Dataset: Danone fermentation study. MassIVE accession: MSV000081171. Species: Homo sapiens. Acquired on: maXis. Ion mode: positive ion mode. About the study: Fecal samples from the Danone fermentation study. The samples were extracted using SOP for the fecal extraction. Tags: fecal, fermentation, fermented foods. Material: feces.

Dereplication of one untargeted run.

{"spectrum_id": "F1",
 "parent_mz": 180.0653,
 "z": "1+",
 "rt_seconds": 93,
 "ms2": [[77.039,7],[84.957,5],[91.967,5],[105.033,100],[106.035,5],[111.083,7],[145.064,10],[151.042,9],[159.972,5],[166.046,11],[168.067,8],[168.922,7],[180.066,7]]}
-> Composition C9H10NO3+; not identified further. Likely class: Benzene and substituted derivatives. Estimated probability 0.99.
Peak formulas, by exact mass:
  m/z 180.066 C9H10NO3+ (precursor)
  m/z 105.033 C7H5O+
  m/z 77.039 C6H5+

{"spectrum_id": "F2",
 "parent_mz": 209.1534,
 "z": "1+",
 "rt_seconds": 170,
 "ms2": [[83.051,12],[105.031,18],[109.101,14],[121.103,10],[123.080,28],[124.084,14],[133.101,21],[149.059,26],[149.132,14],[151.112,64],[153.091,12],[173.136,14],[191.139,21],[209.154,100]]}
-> Composition C13H21O2+; not identified further. Estimated probability 0.99.
Candidates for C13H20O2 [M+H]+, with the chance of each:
  33% CC(=O)C=CC12OC1(C)CCCC2(C)C
  9% hydroxy-beta-ionone, CC(=O)C=CC1=C(C)CC(O)CC1(C)C
  5% 2,4,4-Trimethyl-3-(3-oxobutyl)cyclohex-2-enone, CC(=O)CCC1=C(C)C(=O)CCC1(C)C
  53% something else
Peak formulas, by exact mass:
  m/z 209.154 C13H21O2+ (precursor)
  m/z 153.091 C9H13O2+
  m/z 151.112 C10H15O+
  m/z 149.132 C11H17+
  m/z 133.101 C10H13+
  m/z 123.080 C8H11O+
  m/z 109.101 C8H13+

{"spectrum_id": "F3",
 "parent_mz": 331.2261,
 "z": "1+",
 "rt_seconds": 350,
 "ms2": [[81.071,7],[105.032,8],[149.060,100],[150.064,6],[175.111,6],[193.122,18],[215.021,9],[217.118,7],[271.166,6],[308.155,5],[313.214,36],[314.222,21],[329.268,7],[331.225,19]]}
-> Composition C21H31O3+; not identified further. Estimated probability 0.99.
Peak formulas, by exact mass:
  m/z 331.225 C21H31O3+ (precursor)
  m/z 314.222 C21H30O2+•
  m/z 313.214 C21H29O2+
  m/z 193.122 C12H17O2+
  m/z 175.111 C12H15O+
  m/z 149.060 C9H9O2+

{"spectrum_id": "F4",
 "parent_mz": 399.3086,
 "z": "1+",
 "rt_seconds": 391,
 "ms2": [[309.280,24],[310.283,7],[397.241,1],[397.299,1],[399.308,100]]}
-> Ion C21H44NaO5+, likely [M+Na]+ of C21H44O5; structure open. Likely class: Organooxygen compounds. Another ion of the same compound would help confirm this. Estimated probability 0.90.
Peak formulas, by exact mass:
  m/z 399.308 C21H44NaO5+ (precursor)
  m/z 309.280 C20H37O2+

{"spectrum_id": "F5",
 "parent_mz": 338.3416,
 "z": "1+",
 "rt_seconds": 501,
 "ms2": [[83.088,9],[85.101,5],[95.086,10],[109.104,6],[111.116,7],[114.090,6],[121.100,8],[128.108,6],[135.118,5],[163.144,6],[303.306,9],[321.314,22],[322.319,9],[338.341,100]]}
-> Composition C22H44NO+; not identified further. Estimated probability 1.00.
Peak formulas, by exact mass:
  m/z 338.341 C22H44NO+ (precursor)
  m/z 321.314 C22H41O+
  m/z 303.306 C22H39+
  m/z 121.100 C9H13+
  m/z 111.116 C8H15+
  m/z 95.086 C7H11+
  m/z 85.101 C6H13+
